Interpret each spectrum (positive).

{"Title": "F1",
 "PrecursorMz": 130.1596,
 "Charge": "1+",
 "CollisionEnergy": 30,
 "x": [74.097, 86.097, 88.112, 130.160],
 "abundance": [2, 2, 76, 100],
 "label": ["", "", "C5H14N+ (loss of C3H6)", "precursor"]}
ID: Composition C8H20N+; not identified further. Class: Organonitrogen compounds. Possibly formed in the source. Confidence 1.00. Retention 84 s.

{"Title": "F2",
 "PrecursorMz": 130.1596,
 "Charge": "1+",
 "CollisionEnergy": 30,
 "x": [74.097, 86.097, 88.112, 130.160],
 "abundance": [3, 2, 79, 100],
 "label": ["", "", "C5H14N+ (loss of C3H6)", "precursor"]}
ID: Composition C8H20N+; not identified further. Class: Organonitrogen compounds. Possibly formed in the source. Confidence 1.00. Retention 79 s.

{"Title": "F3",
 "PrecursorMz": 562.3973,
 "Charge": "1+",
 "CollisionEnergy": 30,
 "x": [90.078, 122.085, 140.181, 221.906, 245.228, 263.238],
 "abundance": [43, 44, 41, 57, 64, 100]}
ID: Unknown. Retention 84 s.

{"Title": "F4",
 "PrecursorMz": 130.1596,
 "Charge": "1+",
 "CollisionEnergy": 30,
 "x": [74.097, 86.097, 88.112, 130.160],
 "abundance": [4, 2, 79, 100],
 "label": ["C4H12N+ (loss of C4H8)", "", "C5H14N+ (loss of C3H6)", "precursor"]}
ID: Composition C8H20N+; not identified further. Class: Organonitrogen compounds. Possibly formed in the source. Confidence 1.00. Retention 82 s.

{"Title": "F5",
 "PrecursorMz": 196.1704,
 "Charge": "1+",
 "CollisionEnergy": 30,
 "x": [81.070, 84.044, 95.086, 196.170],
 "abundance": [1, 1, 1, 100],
 "label": ["C6H9+", "C4H6NO+", "C7H11+", "precursor"]}
ID: Composition C12H22NO+; not identified further. Confidence 1.00. Retention 89 s.

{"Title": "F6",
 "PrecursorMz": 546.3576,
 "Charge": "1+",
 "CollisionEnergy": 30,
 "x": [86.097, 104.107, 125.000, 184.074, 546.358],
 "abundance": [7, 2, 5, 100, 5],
 "label": ["C5H12N+", "", "C2H6O4P+", "C5H15NO4P+", "precursor"]}
ID: Lipid: LPC 20:3 (C28H52NO7P, [M+H]+). Retention 80 s.

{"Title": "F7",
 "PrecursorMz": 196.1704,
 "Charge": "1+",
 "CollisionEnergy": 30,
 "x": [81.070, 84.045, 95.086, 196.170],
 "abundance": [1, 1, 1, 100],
 "label": ["C6H9+", "C4H6NO+", "C7H11+", "precursor"]}
ID: Composition C12H22NO+; not identified further. Confidence 1.00. Retention 84 s.

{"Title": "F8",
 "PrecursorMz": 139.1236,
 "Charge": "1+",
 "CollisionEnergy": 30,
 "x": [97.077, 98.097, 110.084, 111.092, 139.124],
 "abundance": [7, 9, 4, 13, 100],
 "label": ["C5H9N2+ (loss of C3H6)", "C6H12N+ (loss of C2H3N)", "", "C6H11N2+ (loss of C2H4)", "precursor"]}
ID: Composition C8H15N2+; not identified further. Confidence 1.00. Retention 78 s.

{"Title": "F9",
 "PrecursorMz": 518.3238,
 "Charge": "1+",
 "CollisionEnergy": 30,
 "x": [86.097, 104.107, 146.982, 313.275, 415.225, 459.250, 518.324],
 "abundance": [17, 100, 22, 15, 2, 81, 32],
 "label": ["C5H12N+", "C5H14NO+", "C2H5NaO4P+", "C19H37O3+", "", "C21H41NaO7P+ (loss of C3H9N)", "precursor"]}
ID: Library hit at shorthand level: LPC 16:0 | C24H50NO7P | [M+Na]+. Class: lysophosphatidylcholine. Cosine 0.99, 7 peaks. Retention 84 s.

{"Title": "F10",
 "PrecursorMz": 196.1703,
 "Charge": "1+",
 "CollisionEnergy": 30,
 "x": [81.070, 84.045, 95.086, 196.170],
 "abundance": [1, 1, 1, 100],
 "label": ["C6H9+", "C4H6NO+", "C7H11+", "precursor"]}
ID: Composition C12H22NO+; not identified further. Confidence 1.00. Retention 87 s.

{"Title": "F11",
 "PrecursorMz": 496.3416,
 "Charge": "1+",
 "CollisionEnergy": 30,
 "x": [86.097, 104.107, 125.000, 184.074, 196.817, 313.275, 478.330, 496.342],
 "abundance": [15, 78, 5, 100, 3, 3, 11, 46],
 "label": ["C5H12N+", "C5H14NO+", "C2H6O4P+", "C5H15NO4P+", "", "", "C24H49NO6P+ (loss of H2O)", "precursor"]}
ID: LPC 16:0, C24H50NO7P, [M+H]+; lysophosphatidylcholine by its class-specific fragments. Retention 89 s.

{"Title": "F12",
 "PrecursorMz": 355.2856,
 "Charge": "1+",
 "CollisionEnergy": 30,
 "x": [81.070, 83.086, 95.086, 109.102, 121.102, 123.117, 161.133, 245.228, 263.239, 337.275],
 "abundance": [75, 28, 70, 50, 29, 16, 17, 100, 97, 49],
 "label": ["C6H9+", "C6H11+", "C7H11+", "C8H13+", "C9H13+", "C9H15+", "C12H17+", "C18H29+", "C18H31O+ (loss of C3H8O3)", "C21H37O3+ (loss of H2O)"]}
ID: Composition C21H39O4+; not identified further. Possibly formed in the source. Confidence 1.00. Retention 84 s.

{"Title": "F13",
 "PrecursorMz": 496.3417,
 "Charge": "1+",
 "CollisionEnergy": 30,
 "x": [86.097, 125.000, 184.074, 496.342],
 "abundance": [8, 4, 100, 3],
 "label": ["C5H12N+", "", "C5H15NO4P+", "precursor"]}
ID: Composition C24H51NO7P+; not identified further. Class: Glycerophospholipids. Confidence 0.99. Retention 79 s.

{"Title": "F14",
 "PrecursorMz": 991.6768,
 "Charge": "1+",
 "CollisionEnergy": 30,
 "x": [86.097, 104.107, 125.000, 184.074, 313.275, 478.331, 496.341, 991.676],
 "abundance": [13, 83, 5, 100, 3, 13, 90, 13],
 "label": ["C5H12N+", "C5H14NO+", "C2H6O4P+", "C5H15NO4P+", "", "C24H49NO6P+", "C24H51NO7P+", "precursor"]}
ID: Composition C48H101N2O14P2+; not identified further. Class: Glycerophospholipids. Confidence 0.98. Retention 85 s.

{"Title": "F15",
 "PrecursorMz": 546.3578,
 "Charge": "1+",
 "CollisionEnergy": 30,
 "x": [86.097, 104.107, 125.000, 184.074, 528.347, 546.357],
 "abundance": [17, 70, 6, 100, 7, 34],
 "label": ["C5H12N+", "C5H14NO+", "C2H6O4P+", "C5H15NO4P+", "C28H51NO6P+ (loss of H2O)", "precursor"]}
ID: Fragments are those of a lysophosphatidylcholine. Mass fits LPC 20:3, C28H52NO7P, as [M+H]+. Retention 82 s.

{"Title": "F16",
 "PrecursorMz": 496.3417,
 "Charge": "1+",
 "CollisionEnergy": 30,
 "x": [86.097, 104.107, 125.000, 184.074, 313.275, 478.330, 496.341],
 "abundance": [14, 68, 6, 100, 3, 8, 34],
 "label": ["C5H12N+", "C5H14NO+", "C2H6O4P+", "C5H15NO4P+", "", "C24H49NO6P+ (loss of H2O)", "precursor"]}
ID: Level 3: LPC 16:0 | C24H50NO7P | [M+H]+. Retention 84 s.

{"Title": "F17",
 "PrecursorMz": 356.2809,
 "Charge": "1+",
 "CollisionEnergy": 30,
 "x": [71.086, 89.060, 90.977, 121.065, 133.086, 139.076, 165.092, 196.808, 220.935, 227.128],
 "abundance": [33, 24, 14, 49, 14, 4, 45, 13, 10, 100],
 "label": ["C5H11+", "", "", "C8H9O+", "", "", "C10H13O2+", "", "", "C12H19O4+"]}
ID: Composition C20H38NO4+; not identified further. Confidence 1.00. Retention 83 s.

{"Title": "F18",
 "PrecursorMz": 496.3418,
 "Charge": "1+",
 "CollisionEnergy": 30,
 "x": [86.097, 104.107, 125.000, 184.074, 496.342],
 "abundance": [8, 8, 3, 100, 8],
 "label": ["C5H12N+", "C5H14NO+", "", "C5H15NO4P+", "precursor"]}
ID: LPC 16:0, C24H50NO7P, [M+H]+; lysophosphatidylcholine by its class-specific fragments. The spectrum gives chain length, not branching or attachment site. Retention 82 s.

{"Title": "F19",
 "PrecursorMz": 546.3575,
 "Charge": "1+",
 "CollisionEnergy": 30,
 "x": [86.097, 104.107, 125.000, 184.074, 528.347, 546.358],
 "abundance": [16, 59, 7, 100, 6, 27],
 "label": ["C5H12N+", "C5H14NO+", "C2H6O4P+", "C5H15NO4P+", "C28H51NO6P+ (loss of H2O)", "precursor"]}
ID: Lipid: LPC 20:3 (C28H52NO7P, [M+H]+). Retention 85 s.

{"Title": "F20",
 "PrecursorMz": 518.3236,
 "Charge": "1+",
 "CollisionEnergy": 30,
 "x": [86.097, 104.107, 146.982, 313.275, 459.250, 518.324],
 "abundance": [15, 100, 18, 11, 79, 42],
 "label": ["C5H12N+", "C5H14NO+", "C2H5NaO4P+", "C19H37O3+", "C21H41NaO7P+ (loss of C3H9N)", "precursor"]}
ID: C24H50NO7P, seen as [M+Na]+: LPC 16:0. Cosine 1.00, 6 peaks. Retention 89 s.

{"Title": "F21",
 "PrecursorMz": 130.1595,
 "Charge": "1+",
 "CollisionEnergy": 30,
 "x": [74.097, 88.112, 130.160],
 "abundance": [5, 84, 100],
 "label": ["C4H12N+ (loss of C4H8)", "C5H14N+ (loss of C3H6)", "precursor"]}
ID: Composition C8H20N+; not identified further. Class: Organonitrogen compounds. Confidence 1.00. Retention 88 s.

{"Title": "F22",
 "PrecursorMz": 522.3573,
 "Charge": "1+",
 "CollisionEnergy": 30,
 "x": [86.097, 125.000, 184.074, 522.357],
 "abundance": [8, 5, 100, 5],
 "label": ["C5H12N+", "C2H6O4P+", "C5H15NO4P+", "precursor"]}
ID: Composition C26H53NO7P+; not identified further. Class: Glycerophospholipids. Confidence 1.00. Retention 89 s.

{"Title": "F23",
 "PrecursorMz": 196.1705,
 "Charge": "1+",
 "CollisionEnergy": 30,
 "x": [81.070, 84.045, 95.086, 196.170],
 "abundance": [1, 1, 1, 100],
 "label": ["C6H9+", "C4H6NO+", "C7H11+", "precursor"]}
ID: Composition C12H22NO+; not identified further. Confidence 1.00. Retention 80 s.

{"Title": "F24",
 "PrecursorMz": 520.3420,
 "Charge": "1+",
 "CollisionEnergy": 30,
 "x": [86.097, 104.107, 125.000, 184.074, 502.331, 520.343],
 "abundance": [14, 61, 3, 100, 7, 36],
 "label": ["C5H12N+", "C5H14NO+", "", "C5H15NO4P+", "C26H49NO6P+ (loss of H2O)", "precursor"]}
ID: Fragments are those of a lysophosphatidylcholine. Mass fits LPC 18:2, C26H50NO7P, as [M+H]+. The chain is known only by its carbons and double bonds. Retention 83 s.

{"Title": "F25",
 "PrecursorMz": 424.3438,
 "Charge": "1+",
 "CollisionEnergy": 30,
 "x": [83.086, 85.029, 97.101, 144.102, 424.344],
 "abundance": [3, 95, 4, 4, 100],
 "label": ["", "C4H5O2+", "", "C7H14NO2+", "precursor"]}
ID: Composition C25H46NO4+; not identified further. Class: Fatty Acyls. Confidence 1.00. Retention 78 s.

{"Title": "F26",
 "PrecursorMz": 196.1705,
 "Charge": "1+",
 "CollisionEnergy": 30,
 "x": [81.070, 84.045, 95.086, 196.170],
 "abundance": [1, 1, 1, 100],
 "label": ["C6H9+", "C4H6NO+", "C7H11+", "precursor"]}
ID: Composition C12H22NO+; not identified further. Confidence 1.00. Retention 82 s.

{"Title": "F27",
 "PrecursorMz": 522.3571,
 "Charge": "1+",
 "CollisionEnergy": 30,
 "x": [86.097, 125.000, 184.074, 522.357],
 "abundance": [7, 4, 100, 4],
 "label": ["C5H12N+", "", "C5H15NO4P+", "precursor"]}
ID: Composition C26H53NO7P+; not identified further. Class: Glycerophospholipids. Confidence 1.00. Retention 87 s.

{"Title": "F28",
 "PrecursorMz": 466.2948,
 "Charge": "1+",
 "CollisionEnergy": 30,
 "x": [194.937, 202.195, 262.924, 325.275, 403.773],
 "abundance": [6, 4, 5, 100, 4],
 "label": ["", "", "", "C20H37O3+", ""]}
ID: Lipid: LPE 17:1 (C22H44NO7P, [M+H]+). Retention 82 s.

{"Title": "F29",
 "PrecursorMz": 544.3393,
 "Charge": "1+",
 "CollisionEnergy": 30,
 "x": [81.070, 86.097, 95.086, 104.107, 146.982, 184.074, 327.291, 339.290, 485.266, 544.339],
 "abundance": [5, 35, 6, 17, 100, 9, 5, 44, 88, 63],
 "label": ["C6H9+", "C5H12N+", "C7H11+", "C5H14NO+", "C2H5NaO4P+", "", "C20H39O3+", "C21H39O3+", "C23H43NaO7P+ (loss of C3H9N)", "precursor"]}
ID: Composition C26H52NNaO7P+; not identified further. Class: Glycerophospholipids. Confidence 0.99. Retention 89 s.

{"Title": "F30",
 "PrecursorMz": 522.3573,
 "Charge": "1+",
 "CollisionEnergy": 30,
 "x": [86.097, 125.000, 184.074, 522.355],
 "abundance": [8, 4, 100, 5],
 "label": ["C5H12N+", "", "C5H15NO4P+", "precursor"]}
ID: Composition C26H53NO7P+; not identified further. Confidence 1.00. Retention 85 s.

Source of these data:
MS platform: Thermo Q Exactive Plus Orbitrap
Sample: method: CSH, positive mode; run type: pooled QC; material: Jejunum
Project: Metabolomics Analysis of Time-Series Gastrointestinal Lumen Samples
